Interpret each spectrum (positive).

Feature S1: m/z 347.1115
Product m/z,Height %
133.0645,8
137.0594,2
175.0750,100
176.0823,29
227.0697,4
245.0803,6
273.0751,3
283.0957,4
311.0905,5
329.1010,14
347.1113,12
Composition C18H19O7+; not identified further. Confidence 0.96. Observed at 3.4 min.
Annotated peaks: 347.1113 C18H19O7+ (precursor) | 329.1010 C18H17O6+ (H2O lost) | 311.0905 C18H15O5+ (2 H2O lost) | 245.0803 C14H13O4+ | 176.0823 C11H12O2+• | 175.0750 C11H11O2+ | 133.0645 C9H9O+

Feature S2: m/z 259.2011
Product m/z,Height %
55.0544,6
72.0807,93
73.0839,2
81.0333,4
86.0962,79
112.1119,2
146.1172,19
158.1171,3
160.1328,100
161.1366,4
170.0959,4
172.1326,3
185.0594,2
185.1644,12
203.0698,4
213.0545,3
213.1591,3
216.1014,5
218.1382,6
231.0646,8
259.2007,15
C13H27N2O3+; most likely C13H26N2O3 as [M+H]+. No structure assigned. Class: Carboxylic acids and derivatives. Confidence 0.98. Observed at 3.4 min.
Annotated peaks: 259.2007 C13H27N2O3+ (precursor) | 185.1644 C10H21N2O+ (C3H6O2 lost) | 160.1328 C8H18NO2+ (C5H9NO lost) | 146.1172 C7H16NO2+ | 86.0962 C5H12N+ | 81.0333 C5H5O+ | 72.0807 C4H10N+ | 55.0544 C4H7+
Chance of each structure for C13H26N2O3 [M+H]+: CCOC(=O)C(NC(=O)C(N)C(C)C)C(C)CC (in silico) 0.13 | other 0.87

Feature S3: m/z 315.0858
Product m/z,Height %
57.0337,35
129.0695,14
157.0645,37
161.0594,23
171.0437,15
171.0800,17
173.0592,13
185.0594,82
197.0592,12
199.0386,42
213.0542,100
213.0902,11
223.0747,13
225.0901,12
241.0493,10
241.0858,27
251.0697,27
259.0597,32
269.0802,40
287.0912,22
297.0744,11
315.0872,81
Composition C17H15O6+; not identified further. Confidence 1.00. Observed at 3.5 min.
Annotated peaks: 315.0872 C17H15O6+ (precursor) | 297.0744 C17H13O5+ (H2O lost) | 287.0912 C16H15O5+ (CO lost) | 269.0802 C16H13O4+ (CH2O2 lost) | 259.0597 C14H11O5+ (C3H4O lost) | 251.0697 C16H11O3+ (CH2O2 + H2O lost) | 241.0858 C15H13O3+ (C2H2O3 lost) | 241.0493 C14H9O4+ (C3H6O2 lost) | 225.0901 C15H13O2+ (C2H2O4 lost) | 223.0747 C15H11O2+ (C2H4O4 lost) | 213.0902 C14H13O2+ | 213.0542 C13H9O3+ | 199.0386 C12H7O3+ | 197.0592 C13H9O2+ | 185.0594 C12H9O2+ | 173.0592 C11H9O2+ | 171.0800 C12H11O+ | 171.0437 C11H7O2+ | 161.0594 C10H9O2+ | 157.0645 C11H9O+ | 129.0695 C10H9+ | 57.0337 C3H5O+

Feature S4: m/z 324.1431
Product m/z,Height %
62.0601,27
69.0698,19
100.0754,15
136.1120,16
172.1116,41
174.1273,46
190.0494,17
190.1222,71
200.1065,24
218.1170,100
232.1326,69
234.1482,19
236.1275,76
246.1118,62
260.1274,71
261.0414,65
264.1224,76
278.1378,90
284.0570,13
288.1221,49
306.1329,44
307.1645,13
C16H22NO6+; most likely C16H21NO6 as [M+H]+. No structure assigned. Confidence 0.89. Observed at 3.5 min.
Annotated peaks: 306.1329 C16H20NO5+ (H2O lost) | 288.1221 C16H18NO4+ (2 H2O lost) | 278.1378 C15H20NO4+ (CH2O2 lost) | 264.1224 C14H18NO4+ (C2H4O2 lost) | 260.1274 C15H18NO3+ (CH2O2 + H2O lost) | 246.1118 C14H16NO3+ (C2H6O3 lost) | 236.1275 C13H18NO3+ (C3H4O3 lost) | 234.1482 C14H20NO2+ (C2H2O4 lost) | 232.1326 C14H18NO2+ (C2H4O4 lost) | 218.1170 C13H16NO2+ | 200.1065 C13H14NO+ | 190.1222 C12H16NO+ | 190.0494 C10H8NO3+ | 174.1273 C12H16N+ | 172.1116 C12H14N+ | 136.1120 C9H14N+ | 100.0754 C5H10NO+ | 69.0698 C5H9+ | 62.0601 C2H8NO+

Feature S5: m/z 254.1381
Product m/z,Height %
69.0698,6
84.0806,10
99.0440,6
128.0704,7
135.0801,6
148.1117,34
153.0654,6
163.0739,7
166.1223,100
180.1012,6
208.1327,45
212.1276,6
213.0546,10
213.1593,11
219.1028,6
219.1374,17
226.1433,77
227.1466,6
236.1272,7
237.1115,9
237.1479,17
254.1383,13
Composition C13H20NO4+; not identified further. Confidence 0.99. Observed at 3.4 min.
Annotated peaks: 254.1383 C13H20NO4+ (precursor) | 237.1115 C13H17O4+ (NH3 lost) | 236.1272 C13H18NO3+ (H2O lost) | 226.1433 C12H20NO3+ (CO lost) | 212.1276 C11H18NO3+ (C2H2O lost) | 208.1327 C12H18NO2+ (CH2O2 lost) | 180.1012 C10H14NO2+ (C3H6O2 lost) | 166.1223 C10H16NO+ (C3H4O3 lost) | 148.1117 C10H14N+ | 135.0801 C9H11O+ | 128.0704 C6H10NO2+ | 99.0440 C5H7O2+ | 84.0806 C5H10N+ | 69.0698 C5H9+

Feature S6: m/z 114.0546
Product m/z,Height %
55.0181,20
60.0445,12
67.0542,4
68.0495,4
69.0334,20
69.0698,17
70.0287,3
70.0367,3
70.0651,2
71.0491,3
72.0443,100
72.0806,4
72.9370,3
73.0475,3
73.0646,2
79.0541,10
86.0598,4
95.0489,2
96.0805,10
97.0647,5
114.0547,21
Composition C5H8NO2+; not identified further. Confidence 1.00. Observed at 3.4 min.
Annotated peaks: 114.0547 C5H8NO2+ (precursor) | 86.0598 C4H8NO+ (CO lost) | 72.0443 C3H6NO+ (C2H2O lost) | 69.0334 C4H5O+ (CH3NO lost) | 60.0445 C2H6NO+ (C3H2O lost) | 55.0181 C3H3O+ (C2H5NO lost)
Chance of each structure: N-formyl-N-methylprop-2-enamide, C=CC(=O)N(C)C=O as [M+H]+ 0.06 | N-Acetyl-beta-alanine, CC(=O)NCCC(=O)O as [M+H-H2O]+ 0.05 | N-ethenyl-N-formylacetamide, C=CN(C=O)C(C)=O as [M+H]+ 0.03 | Glutarimide, O=C1CCCC(=O)N1 as [M+H]+ 0.03 | other 0.83

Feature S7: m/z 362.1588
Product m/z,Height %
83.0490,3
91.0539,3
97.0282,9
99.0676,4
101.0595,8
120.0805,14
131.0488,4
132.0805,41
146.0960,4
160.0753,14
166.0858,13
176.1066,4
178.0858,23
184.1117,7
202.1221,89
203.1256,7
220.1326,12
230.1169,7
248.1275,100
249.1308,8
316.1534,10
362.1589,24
C19H24NO6+; most likely C19H23NO6 as [M+H]+. No structure assigned. Class: Carboxylic acids and derivatives. Confidence 0.98. Observed at 3.4 min.
Annotated peaks: 362.1589 C19H24NO6+ (precursor) | 316.1534 C18H22NO4+ (CH2O2 lost) | 248.1275 C14H18NO3+ | 230.1169 C14H16NO2+ | 220.1326 C13H18NO2+ | 202.1221 C13H16NO+ | 184.1117 C13H14N+ | 178.0858 C10H12NO2+ | 166.0858 C9H12NO2+ | 160.0753 C10H10NO+ | 146.0960 C10H12N+ | 132.0805 C9H10N+ | 120.0805 C8H10N+ | 101.0595 C5H9O2+ | 97.0282 C5H5O2+

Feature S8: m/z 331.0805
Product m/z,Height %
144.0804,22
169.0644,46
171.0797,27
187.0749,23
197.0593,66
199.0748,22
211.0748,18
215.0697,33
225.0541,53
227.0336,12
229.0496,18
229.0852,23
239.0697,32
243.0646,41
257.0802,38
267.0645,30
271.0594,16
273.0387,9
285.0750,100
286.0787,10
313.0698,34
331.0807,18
Composition C17H15O7+; not identified further. Confidence 1.00. Observed at 3.4 min.
Annotated peaks: 331.0807 C17H15O7+ (precursor) | 313.0698 C17H13O6+ (H2O lost) | 285.0750 C16H13O5+ (CH2O2 lost) | 273.0387 C14H9O6+ (C3H6O lost) | 271.0594 C15H11O5+ (C2H4O2 lost) | 267.0645 C16H11O4+ (CH2O2 + H2O lost) | 257.0802 C15H13O4+ (C2H2O3 lost) | 243.0646 C14H11O4+ (C3H4O3 lost) | 239.0697 C15H11O3+ (C2H4O4 lost) | 229.0852 C14H13O3+ | 229.0496 C13H9O4+ | 227.0336 C13H7O4+ | 225.0541 C14H9O3+ | 215.0697 C13H11O3+ | 211.0748 C14H11O2+ | 199.0748 C13H11O2+ | 197.0593 C13H9O2+ | 187.0749 C12H11O2+ | 171.0797 C12H11O+ | 169.0644 C12H9O+

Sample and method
Species: Alternaria
Acquired on: Q Exactive
Extract: ethyl acetate
Method: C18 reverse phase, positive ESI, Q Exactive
Time: 3 weeks
Material: fungal culture extract
Data set: Chemical and Genetic Fungal Diversity
MassIVE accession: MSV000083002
